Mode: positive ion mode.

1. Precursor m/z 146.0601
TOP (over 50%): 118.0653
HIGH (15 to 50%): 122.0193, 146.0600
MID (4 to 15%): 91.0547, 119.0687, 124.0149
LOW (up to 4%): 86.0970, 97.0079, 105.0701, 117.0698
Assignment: The ion is C9H8NO+. Likely class: Indoles and derivatives. Estimated probability 1.00. RT = 2.9 min.
Peak formulas, by exact mass: 146.0600: precursor | 118.0653: C8H8N+ | 91.0547: C7H7+

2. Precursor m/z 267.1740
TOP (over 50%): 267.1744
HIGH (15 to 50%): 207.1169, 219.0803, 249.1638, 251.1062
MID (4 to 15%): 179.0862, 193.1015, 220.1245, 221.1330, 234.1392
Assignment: The ion is C19H23O+. Estimated probability 0.99. RT = 2.9 min.
Peak formulas, by exact mass: 267.1744: precursor | 249.1638: C19H21+ | 221.1330: C17H17+ | 220.1245: C17H16+• | 207.1169: C16H15+ | 193.1015: C15H13+ | 179.0862: C14H11+

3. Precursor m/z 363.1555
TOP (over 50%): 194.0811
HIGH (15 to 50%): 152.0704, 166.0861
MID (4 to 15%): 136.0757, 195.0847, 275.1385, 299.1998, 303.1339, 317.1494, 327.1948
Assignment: Ion C18H23N2O6+, likely [M+H]+ of C18H22N2O6; structure open. Estimated probability 0.94. RT = 2.9 min.
Peak formulas, by exact mass: 317.1494: C17H21N2O4+ | 303.1339: C16H19N2O4+ | 194.0811: C10H12NO3+ | 166.0861: C9H12NO2+ | 152.0704: C8H10NO2+ | 136.0757: C8H10NO+

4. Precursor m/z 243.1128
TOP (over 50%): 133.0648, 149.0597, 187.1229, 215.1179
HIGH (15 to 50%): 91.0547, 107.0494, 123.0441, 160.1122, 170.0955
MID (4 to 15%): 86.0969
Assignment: Best ion formula, uncertain: C14H15N2O2+. Estimated probability 0.59. RT = 2.8 min.
Peak formulas, by exact mass: 215.1179: C13H15N2O+ | 187.1229: C12H15N2+ | 160.1122: C11H14N+ | 149.0597: C9H9O2+ | 133.0648: C9H9O+ | 123.0441: C7H7O2+ | 107.0494: C7H7O+ | 91.0547: C7H7+

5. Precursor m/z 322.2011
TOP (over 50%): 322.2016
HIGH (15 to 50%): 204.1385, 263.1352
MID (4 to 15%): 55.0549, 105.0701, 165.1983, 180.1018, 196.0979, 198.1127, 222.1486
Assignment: The ion is C18H28NO4+. Estimated probability 0.98. RT = 3.0 min.
Peak formulas, by exact mass: 322.2016: precursor | 222.1486: C13H20NO2+ | 204.1385: C13H18NO+ | 198.1127: C10H16NO3+ | 196.0979: C10H14NO3+ | 180.1018: C10H14NO2+ | 105.0701: C8H9+ | 55.0549: C4H7+

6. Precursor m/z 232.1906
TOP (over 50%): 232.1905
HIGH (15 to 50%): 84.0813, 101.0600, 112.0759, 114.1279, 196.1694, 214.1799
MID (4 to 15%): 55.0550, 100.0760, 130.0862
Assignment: Ion C12H26NO3+, likely [M+H]+ of C12H25NO3; structure open. Estimated probability 0.99. RT = 2.7 min.
Peak formulas, by exact mass: 232.1905: precursor | 214.1799: C12H24NO2+ | 196.1694: C12H22NO+ | 130.0862: C6H12NO2+ | 114.1279: C7H16N+ | 112.0759: C6H10NO+ | 101.0600: C5H9O2+ | 100.0760: C5H10NO+ | 84.0813: C5H10N+ | 55.0550: C4H7+

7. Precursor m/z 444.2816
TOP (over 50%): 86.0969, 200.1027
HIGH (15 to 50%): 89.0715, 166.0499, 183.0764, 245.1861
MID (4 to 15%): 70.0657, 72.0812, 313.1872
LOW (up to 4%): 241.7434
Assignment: Ion C20H38N5O6+, likely [M+H]+ of C20H37N5O6; structure open. Estimated probability 0.99. RT = 2.6 min.
Peak formulas, by exact mass: 313.1872: C14H25N4O4+ | 245.1861: C12H25N2O3+ | 200.1027: C8H14N3O3+ | 183.0764: C8H11N2O3+ | 166.0499: C8H8NO3+ | 89.0715: C3H9N2O+ | 86.0969: C5H12N+ | 72.0812: C4H10N+ | 70.0657: C4H8N+
Possible structures for C20H37N5O6 [M+H]+ (probability): 7% CC(C)CC(NC(=O)C(CC(C)C)NC(=O)C(CCC(N)=O)NC(=O)C(C)N)C(=O)O (in silico) | 3% CCC(C)C(NC(=O)C(CC(C)C)NC(=O)C(CCC(N)=O)NC(=O)C(C)N)C(=O)O (in silico) | 90% none of these

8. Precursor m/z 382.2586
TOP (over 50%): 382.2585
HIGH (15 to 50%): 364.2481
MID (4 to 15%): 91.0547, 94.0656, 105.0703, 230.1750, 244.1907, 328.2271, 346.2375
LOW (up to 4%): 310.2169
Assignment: Ion C21H36NO5+, likely [M+H]+ of C21H35NO5; structure open. Estimated probability 0.98. RT = 2.7 min.
Peak formulas, by exact mass: 382.2585: precursor | 364.2481: C21H34NO4+ | 346.2375: C21H32NO3+ | 328.2271: C21H30NO2+ | 310.2169: C21H28NO+ | 244.1907: C13H26NO3+ | 230.1750: C12H24NO3+ | 105.0703: C8H9+ | 94.0656: C6H8N+ | 91.0547: C7H7+

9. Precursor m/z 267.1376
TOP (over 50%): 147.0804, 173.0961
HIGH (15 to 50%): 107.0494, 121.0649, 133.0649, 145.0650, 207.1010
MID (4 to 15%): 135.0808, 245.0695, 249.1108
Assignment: The ion is C18H19O2+. Estimated probability 1.00. RT = 3.2 min.
Peak formulas, by exact mass: 173.0961: C12H13O+ | 147.0804: C10H11O+ | 145.0650: C10H9O+ | 135.0808: C9H11O+ | 133.0649: C9H9O+ | 121.0649: C8H9O+ | 107.0494: C7H7O+
Possible structures for C18H18O2 [M+H]+ (probability): 23% C=CCc1ccc2c(c1)C(C)C(c1ccc(O)cc1)O2 | 3% Dienestrol, CC=C(C(=CC)c1ccc(O)cc1)c1ccc(O)cc1 | 74% none of these

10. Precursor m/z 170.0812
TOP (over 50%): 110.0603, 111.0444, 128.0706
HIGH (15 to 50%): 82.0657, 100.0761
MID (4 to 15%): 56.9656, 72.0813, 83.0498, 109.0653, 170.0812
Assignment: The ion is C8H12NO3+. Estimated probability 1.00. RT = 2.7 min.
Peak formulas, by exact mass: 170.0812: precursor | 128.0706: C6H10NO2+ | 111.0444: C6H7O2+ | 110.0603: C6H8NO+ | 109.0653: C7H9O+ | 100.0761: C5H10NO+ | 83.0498: C5H7O+ | 82.0657: C5H8N+ | 72.0813: C4H10N+

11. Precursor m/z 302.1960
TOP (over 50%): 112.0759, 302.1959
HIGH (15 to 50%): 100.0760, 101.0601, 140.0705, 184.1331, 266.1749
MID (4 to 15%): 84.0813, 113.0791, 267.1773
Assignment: Ion C15H28NO5+, likely [M+H]+ of C15H27NO5; structure open. Estimated probability 0.90. RT = 2.6 min.
Peak formulas, by exact mass: 302.1959: precursor | 266.1749: C15H24NO3+ | 184.1331: C10H18NO2+ | 140.0705: C7H10NO2+ | 112.0759: C6H10NO+ | 101.0601: C5H9O2+ | 100.0760: C5H10NO+ | 84.0813: C5H10N+

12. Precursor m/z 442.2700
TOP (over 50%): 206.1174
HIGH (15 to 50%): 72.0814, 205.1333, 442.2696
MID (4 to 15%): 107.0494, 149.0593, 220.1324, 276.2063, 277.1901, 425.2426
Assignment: Ion C25H36N3O4+, likely [M+H]+ of C25H35N3O4; structure open. Likely class: Phenols. Estimated probability 0.97. RT = 2.8 min.
Peak formulas, by exact mass: 442.2696: precursor | 206.1174: C12H16NO2+ | 205.1333: C12H17N2O+ | 149.0593: C9H9O2+ | 107.0494: C7H7O+ | 72.0814: C4H10N+
Possible structures for C25H35N3O4 [M+H]+ (probability): 17% NCCCCN(CCCNC(=O)CCc1ccc(O)cc1)C(=O)CCc1ccc(O)cc1 (in silico) | 3% O=C(CCc1ccc(O)cc1)NCCCCNCCCNC(=O)CCc1ccc(O)cc1 (in silico) | 80% none of these

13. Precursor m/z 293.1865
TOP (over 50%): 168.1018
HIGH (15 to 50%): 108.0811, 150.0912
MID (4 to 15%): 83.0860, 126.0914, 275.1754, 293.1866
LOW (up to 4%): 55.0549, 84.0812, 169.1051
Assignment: The ion is C16H25N2O3+. Estimated probability 0.98. RT = 3.1 min.
Peak formulas, by exact mass: 293.1866: precursor | 275.1754: C16H23N2O2+ | 168.1018: C9H14NO2+ | 150.0912: C9H12NO+ | 126.0914: C7H12NO+ | 108.0811: C7H10N+ | 83.0860: C6H11+

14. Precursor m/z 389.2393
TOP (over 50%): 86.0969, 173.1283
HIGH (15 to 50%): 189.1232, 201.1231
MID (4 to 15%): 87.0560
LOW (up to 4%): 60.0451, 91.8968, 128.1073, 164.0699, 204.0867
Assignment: Ion C17H33N4O6+, likely [M+H]+ of C17H32N4O6; structure open. Likely class: Polypeptides. Estimated probability 0.98. RT = 2.5 min.
Peak formulas, by exact mass: 201.1231: C9H17N2O3+ | 189.1232: C8H17N2O3+ | 173.1283: C8H17N2O2+ | 87.0560: C3H7N2O+ | 86.0969: C5H12N+
Possible structures for C17H32N4O6 [M+H]+ (probability): 12% CC(C)CC(NC(=O)C(N)CO)C(=O)NC(CC(C)C)C(=O)NCC(=O)O (in silico) | 3% CCC(C)C(NC(=O)C(N)CO)C(=O)NC(CC(C)C)C(=O)NCC(=O)O (in silico) | 85% none of these

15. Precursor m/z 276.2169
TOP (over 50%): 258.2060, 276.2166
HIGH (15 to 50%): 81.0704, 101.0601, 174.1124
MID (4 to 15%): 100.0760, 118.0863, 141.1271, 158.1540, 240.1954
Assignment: Ion C14H30NO4+, likely [M+H]+ of C14H29NO4; structure open. Estimated probability 0.96. RT = 2.7 min.
Peak formulas, by exact mass: 276.2166: precursor | 258.2060: C14H28NO3+ | 240.1954: C14H26NO2+ | 174.1124: C8H16NO3+ | 158.1540: C9H20NO+ | 141.1271: C9H17O+ | 118.0863: C5H12NO2+ | 101.0601: C5H9O2+ | 100.0760: C5H10NO+ | 81.0704: C6H9+

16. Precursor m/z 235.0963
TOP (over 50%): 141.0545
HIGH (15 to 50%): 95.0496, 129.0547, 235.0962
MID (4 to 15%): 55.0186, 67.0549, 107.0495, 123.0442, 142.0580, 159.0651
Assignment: The ion is C13H15O4+. Estimated probability 1.00. RT = 2.9 min.
Peak formulas, by exact mass: 235.0962: precursor | 159.0651: C7H11O4+ | 141.0545: C7H9O3+ | 129.0547: C6H9O3+ | 123.0442: C7H7O2+ | 107.0495: C7H7O+ | 95.0496: C6H7O+ | 67.0549: C5H7+ | 55.0186: C3H3O+

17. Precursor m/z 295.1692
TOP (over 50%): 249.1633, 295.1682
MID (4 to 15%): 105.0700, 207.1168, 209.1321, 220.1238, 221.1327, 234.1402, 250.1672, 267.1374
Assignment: The ion is C20H23O2+. Estimated probability 1.00. RT = 2.9 min.
Peak formulas, by exact mass: 295.1682: precursor | 249.1633: C19H21+ | 221.1327: C17H17+ | 209.1321: C16H17+ | 207.1168: C16H15+ | 105.0700: C8H9+

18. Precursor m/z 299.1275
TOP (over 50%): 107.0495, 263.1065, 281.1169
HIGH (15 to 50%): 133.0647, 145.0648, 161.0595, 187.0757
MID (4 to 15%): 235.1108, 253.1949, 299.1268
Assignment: Formula C18H18O4, ion [M+H]+. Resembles Enterolactone (O=C1OCC(Cc2cccc(O)c2)C1Cc1cccc(O)c1) but not peak for peak; possibly an isomer. (Lignans, neolignans and related compounds / Furanoid lignans). RT = 3.2 min.
Peak formulas, by exact mass: 299.1268: precursor | 281.1169: C18H17O3+ | 263.1065: C18H15O2+ | 187.0757: C12H11O2+ | 161.0595: C10H9O2+ | 145.0648: C10H9O+ | 133.0647: C9H9O+ | 107.0495: C7H7O+

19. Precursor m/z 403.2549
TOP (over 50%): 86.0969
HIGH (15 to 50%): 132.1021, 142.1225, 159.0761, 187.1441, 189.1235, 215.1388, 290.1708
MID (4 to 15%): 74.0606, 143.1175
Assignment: Ion C18H35N4O6+, likely [M+H]+ of C18H34N4O6; structure open. Likely class: Polypeptides. Estimated probability 0.99. RT = 2.6 min.
Peak formulas, by exact mass: 290.1708: C12H24N3O5+ | 215.1388: C10H19N2O3+ | 189.1235: C8H17N2O3+ | 187.1441: C9H19N2O2+ | 159.0761: C6H11N2O3+ | 143.1175: C7H15N2O+ | 142.1225: C8H16NO+ | 132.1021: C6H14NO2+ | 86.0969: C5H12N+ | 74.0606: C3H8NO+

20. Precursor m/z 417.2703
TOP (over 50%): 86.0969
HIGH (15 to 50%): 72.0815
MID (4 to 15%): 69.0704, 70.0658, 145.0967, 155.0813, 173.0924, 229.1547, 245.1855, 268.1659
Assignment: Ion C19H37N4O6+, likely [M+H]+ of C19H36N4O6; structure open. Likely class: Polypeptides. Estimated probability 0.97. RT = 2.7 min.
Peak formulas, by exact mass: 268.1659: C13H22N3O3+ | 245.1855: C12H25N2O3+ | 229.1547: C11H21N2O3+ | 173.0924: C7H13N2O3+ | 155.0813: C7H11N2O2+ | 145.0967: C6H13N2O2+ | 86.0969: C5H12N+ | 72.0815: C4H10N+ | 70.0658: C4H8N+ | 69.0704: C5H9+
Possible structures for C19H36N4O6 [M+H]+ (probability): 7% CCC(C)C(NC(=O)C(CC(C)C)NC(=O)C(NC(=O)C(C)N)C(C)O)C(=O)O (in silico) | 4% CCC(C)C(NC(=O)C(NC(=O)C(C)N)C(C)O)C(=O)NC(CC(C)C)C(=O)O (in silico) | 3% CCC(C)C(NC(=O)C(NC(=O)C(NC(=O)C(C)N)C(C)O)C(C)CC)C(=O)O (in silico) | 86% none of these

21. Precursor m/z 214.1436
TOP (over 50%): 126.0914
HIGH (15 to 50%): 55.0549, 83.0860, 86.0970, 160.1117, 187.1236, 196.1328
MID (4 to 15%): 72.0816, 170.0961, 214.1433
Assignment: The ion is C11H20NO3+. Estimated probability 0.99. RT = 2.8 min.
Peak formulas, by exact mass: 214.1433: precursor | 196.1328: C11H18NO2+ | 160.1117: C11H14N+ | 126.0914: C7H12NO+ | 86.0970: C5H12N+ | 83.0860: C6H11+ | 72.0816: C4H10N+ | 55.0549: C4H7+

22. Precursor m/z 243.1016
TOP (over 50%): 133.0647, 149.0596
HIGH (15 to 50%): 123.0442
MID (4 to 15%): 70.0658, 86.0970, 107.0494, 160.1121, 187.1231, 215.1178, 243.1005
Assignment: [M+H]+ of C15H14O3. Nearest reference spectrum Equol, Oc1ccc(C2COc3cc(O)ccc3C2)cc1; the fit is partial, so an isomer is as likely. Belongs to Phenylpropanoids and polyketides / Isoflavonoids. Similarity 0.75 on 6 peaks. RT = 2.8 min.
Peak formulas, by exact mass: 243.1005: precursor | 149.0596: C9H9O2+ | 133.0647: C9H9O+ | 123.0442: C7H7O2+ | 107.0494: C7H7O+

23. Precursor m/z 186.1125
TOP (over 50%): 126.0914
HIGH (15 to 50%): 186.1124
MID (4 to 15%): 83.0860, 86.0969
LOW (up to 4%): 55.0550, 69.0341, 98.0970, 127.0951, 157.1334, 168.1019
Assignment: Level 3: related to the [M+H]+ ion of Levetiracetam acid, CCC(C(=O)O)N1CCCC1=O, with +CH2 (+14.0157 Da). Ion C9H16NO3+, neutral C9H15NO3. Reads as one more CH2 (methylated form or homolog). The scaffold is a hypothesis. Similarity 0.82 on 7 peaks. RT = 2.6 min.
Peak formulas, by exact mass: 186.1124: precursor | 168.1019: C9H14NO2+ | 126.0914: C7H12NO+ | 98.0970: C6H12N+ | 69.0341: C4H5O+ | 55.0550: C4H7+

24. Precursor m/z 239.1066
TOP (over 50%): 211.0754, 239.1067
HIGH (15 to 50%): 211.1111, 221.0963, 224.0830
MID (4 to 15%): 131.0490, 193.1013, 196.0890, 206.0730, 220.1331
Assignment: The ion is C16H15O2+. Estimated probability 1.00. RT = 2.8 min.
Peak formulas, by exact mass: 239.1067: precursor | 224.0830: C15H12O2+• | 221.0963: C16H13O+ | 211.0754: C14H11O2+ | 206.0730: C15H10O+• | 196.0890: C14H12O+• | 193.1013: C15H13+ | 131.0490: C9H7O+

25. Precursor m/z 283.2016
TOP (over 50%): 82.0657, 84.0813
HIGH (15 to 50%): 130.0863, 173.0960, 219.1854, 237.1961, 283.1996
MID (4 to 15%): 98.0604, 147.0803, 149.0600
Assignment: The ion is C15H27N2O3+. Likely class: Carboxylic acids and derivatives. Estimated probability 0.96. RT = 2.6 min.
Peak formulas, by exact mass: 283.1996: precursor | 237.1961: C14H25N2O+ | 219.1854: C14H23N2+ | 173.0960: C12H13O+ | 149.0600: C9H9O2+ | 147.0803: C10H11O+ | 130.0863: C6H12NO2+ | 98.0604: C5H8NO+ | 84.0813: C5H10N+ | 82.0657: C5H8N+

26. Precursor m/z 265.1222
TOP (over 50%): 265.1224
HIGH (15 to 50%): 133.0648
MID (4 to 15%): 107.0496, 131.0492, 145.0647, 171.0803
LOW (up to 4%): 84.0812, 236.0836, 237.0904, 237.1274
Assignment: Precursor ion composition C18H17O2+; no structure assigned. RT = 2.8 min.
Peak formulas, by exact mass: 265.1224: precursor | 237.1274: C17H17O+ | 236.0836: C16H12O2+• | 171.0803: C12H11O+ | 145.0647: C10H9O+ | 133.0648: C9H9O+ | 131.0492: C9H7O+ | 107.0496: C7H7O+

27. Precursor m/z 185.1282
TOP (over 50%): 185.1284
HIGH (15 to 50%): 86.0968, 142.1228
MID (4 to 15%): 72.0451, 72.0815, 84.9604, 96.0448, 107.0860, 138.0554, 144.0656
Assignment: The ion is C9H17N2O2+. Estimated probability 0.94. RT = 2.6 min.
Peak formulas, by exact mass: 185.1284: precursor | 142.1228: C8H16NO+ | 107.0860: C8H11+ | 96.0448: C5H6NO+ | 86.0968: C5H12N+ | 72.0815: C4H10N+ | 72.0451: C3H6NO+

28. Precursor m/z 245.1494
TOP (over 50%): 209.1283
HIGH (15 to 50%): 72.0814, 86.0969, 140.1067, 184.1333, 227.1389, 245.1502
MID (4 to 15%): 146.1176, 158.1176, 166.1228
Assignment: Ion C11H21N2O4+, likely [M+H]+ of C11H20N2O4; structure open. Estimated probability 0.97. RT = 2.6 min.
Peak formulas, by exact mass: 245.1502: precursor | 227.1389: C11H19N2O3+ | 209.1283: C11H17N2O2+ | 184.1333: C10H18NO2+ | 166.1228: C10H16NO+ | 158.1176: C8H16NO2+ | 146.1176: C7H16NO2+ | 140.1067: C8H14NO+ | 86.0969: C5H12N+ | 72.0814: C4H10N+

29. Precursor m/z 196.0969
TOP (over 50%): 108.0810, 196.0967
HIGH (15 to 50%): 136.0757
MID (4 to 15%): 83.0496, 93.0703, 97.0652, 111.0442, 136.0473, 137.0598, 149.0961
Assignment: The ion is C10H14NO3+. Estimated probability 0.99. RT = 2.8 min.
Peak formulas, by exact mass: 196.0967: precursor | 137.0598: C8H9O2+ | 136.0757: C8H10NO+ | 111.0442: C6H7O2+ | 108.0810: C7H10N+ | 97.0652: C6H9O+ | 93.0703: C7H9+ | 83.0496: C5H7O+
Possible structures for C10H13NO3 [M+H]+ (probability): 23% 3-(5-formyl-2,4-dimethyl-1H-pyrrol-3-yl)propanoic acid, Cc1[nH]c(C=O)c(C)c1CCC(=O)O | 77% none of these

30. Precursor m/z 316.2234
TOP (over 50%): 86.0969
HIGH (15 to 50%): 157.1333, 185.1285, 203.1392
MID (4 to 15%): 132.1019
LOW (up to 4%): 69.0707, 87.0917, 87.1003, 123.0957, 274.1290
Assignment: Ion C15H30N3O4+, likely [M+H]+ of C15H29N3O4; structure open. Estimated probability 1.00. RT = 2.7 min.
Peak formulas, by exact mass: 203.1392: C9H19N2O3+ | 185.1285: C9H17N2O2+ | 157.1333: C8H17N2O+ | 132.1019: C6H14NO2+ | 86.0969: C5H12N+
Possible structures for C15H29N3O4 [M+H]+ (probability): 13% Leu-Ala-Leu, CC(C)CC(N)C(=O)NC(C)C(=O)NC(CC(C)C)C(=O)O | 87% none of these

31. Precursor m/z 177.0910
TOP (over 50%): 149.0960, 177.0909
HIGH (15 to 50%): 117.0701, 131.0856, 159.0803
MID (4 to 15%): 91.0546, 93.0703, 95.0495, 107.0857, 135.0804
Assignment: The ion is C11H13O2+. Estimated probability 1.00. RT = 2.6 min.
Peak formulas, by exact mass: 177.0909: precursor | 159.0803: C11H11O+ | 149.0960: C10H13O+ | 135.0804: C9H11O+ | 131.0856: C10H11+ | 117.0701: C9H9+ | 107.0857: C8H11+ | 95.0495: C6H7O+ | 93.0703: C7H9+ | 91.0546: C7H7+

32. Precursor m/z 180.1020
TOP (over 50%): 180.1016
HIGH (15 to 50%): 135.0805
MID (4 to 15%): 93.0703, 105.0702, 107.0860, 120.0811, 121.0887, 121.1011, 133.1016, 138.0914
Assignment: The ion is C10H14NO2+. Estimated probability 1.00. RT = 3.0 min.
Peak formulas, by exact mass: 180.1016: precursor | 138.0914: C8H12NO+ | 135.0805: C9H11O+ | 121.1011: C9H13+ | 121.0887: C8H11N+• | 120.0811: C8H10N+ | 107.0860: C8H11+ | 105.0702: C8H9+ | 93.0703: C7H9+

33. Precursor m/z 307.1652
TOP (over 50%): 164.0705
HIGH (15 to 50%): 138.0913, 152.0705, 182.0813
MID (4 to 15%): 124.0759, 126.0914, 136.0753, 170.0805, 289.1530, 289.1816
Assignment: The ion is C16H23N2O4+. Estimated probability 0.99. RT = 3.0 min.
Peak formulas, by exact mass: 182.0813: C9H12NO3+ | 164.0705: C9H10NO2+ | 152.0705: C8H10NO2+ | 138.0913: C8H12NO+ | 136.0753: C8H10NO+ | 126.0914: C7H12NO+ | 124.0759: C7H10NO+

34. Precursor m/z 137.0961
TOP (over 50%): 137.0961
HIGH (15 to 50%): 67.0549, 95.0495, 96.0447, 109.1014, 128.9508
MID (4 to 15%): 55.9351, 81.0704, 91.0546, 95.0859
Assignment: The ion is C9H13O+. Estimated probability 1.00. RT = 2.5 min.
Peak formulas, by exact mass: 137.0961: precursor | 109.1014: C8H13+ | 95.0859: C7H11+ | 95.0495: C6H7O+ | 91.0546: C7H7+ | 81.0704: C6H9+ | 67.0549: C5H7+

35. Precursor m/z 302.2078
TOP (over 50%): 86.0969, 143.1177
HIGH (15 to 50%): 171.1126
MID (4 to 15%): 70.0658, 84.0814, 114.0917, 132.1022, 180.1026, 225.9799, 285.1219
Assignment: Ion C14H28N3O4+, likely [M+H]+ of C14H27N3O4; structure open. Estimated probability 0.97. RT = 2.8 min.
Peak formulas, by exact mass: 171.1126: C8H15N2O2+ | 143.1177: C7H15N2O+ | 132.1022: C6H14NO2+ | 114.0917: C6H12NO+ | 86.0969: C5H12N+ | 84.0814: C5H10N+ | 70.0658: C4H8N+
Possible structures for C14H27N3O4 [M+H]+ (probability): 7% Gly-Ile-Ile, CCC(C)C(NC(=O)C(NC(=O)CN)C(C)CC)C(=O)O | 4% Gly-Leu-Ile, CCC(C)C(NC(=O)C(CC(C)C)NC(=O)CN)C(=O)O | 3% Gly-Ile-Leu, CCC(C)C(NC(=O)CN)C(=O)NC(CC(C)C)C(=O)O | 86% none of these

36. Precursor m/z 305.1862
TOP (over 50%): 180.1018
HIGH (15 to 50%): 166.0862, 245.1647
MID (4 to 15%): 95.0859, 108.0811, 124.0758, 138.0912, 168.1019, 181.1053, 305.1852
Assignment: The ion is C17H25N2O3+. Estimated probability 0.98. RT = 3.2 min.
Peak formulas, by exact mass: 305.1852: precursor | 245.1647: C15H21N2O+ | 180.1018: C10H14NO2+ | 168.1019: C9H14NO2+ | 166.0862: C9H12NO2+ | 138.0912: C8H12NO+ | 124.0758: C7H10NO+ | 108.0811: C7H10N+ | 95.0859: C7H11+

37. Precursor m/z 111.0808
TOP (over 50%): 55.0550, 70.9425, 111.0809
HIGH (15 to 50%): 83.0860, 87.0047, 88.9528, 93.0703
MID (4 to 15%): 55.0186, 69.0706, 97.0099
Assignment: The ion is C7H11O+. Estimated probability 1.00. RT = 2.7 min.
Peak formulas, by exact mass: 111.0809: precursor | 93.0703: C7H9+ | 83.0860: C6H11+ | 69.0706: C5H9+ | 55.0550: C4H7+ | 55.0186: C3H3O+

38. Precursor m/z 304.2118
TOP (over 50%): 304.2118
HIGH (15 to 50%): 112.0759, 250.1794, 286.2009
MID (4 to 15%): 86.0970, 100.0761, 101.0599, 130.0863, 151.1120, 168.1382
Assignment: Ion C15H30NO5+, likely [M+H]+ of C15H29NO5; structure open. Estimated probability 0.97. RT = 2.7 min.
Peak formulas, by exact mass: 304.2118: precursor | 286.2009: C15H28NO4+ | 168.1382: C10H18NO+ | 151.1120: C10H15O+ | 130.0863: C6H12NO2+ | 112.0759: C6H10NO+ | 101.0599: C5H9O2+ | 100.0761: C5H10NO+ | 86.0970: C5H12N+

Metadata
Organism: Rattus norvegicus
Instrument: Q Exactive
Preparation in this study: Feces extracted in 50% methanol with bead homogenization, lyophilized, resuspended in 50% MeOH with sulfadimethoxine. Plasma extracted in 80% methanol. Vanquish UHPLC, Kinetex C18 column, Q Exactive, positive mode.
Extract: methanol-water methanol-water (1:1)
Material: feces
Strain: Sprague Dawley
Time: time point 2
Latitude and longitude as deposited: 42.06 N, 87.67 W
Method: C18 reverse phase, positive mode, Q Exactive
Treatment: control diet
Data set: ONR Primary - Stool and Plasma
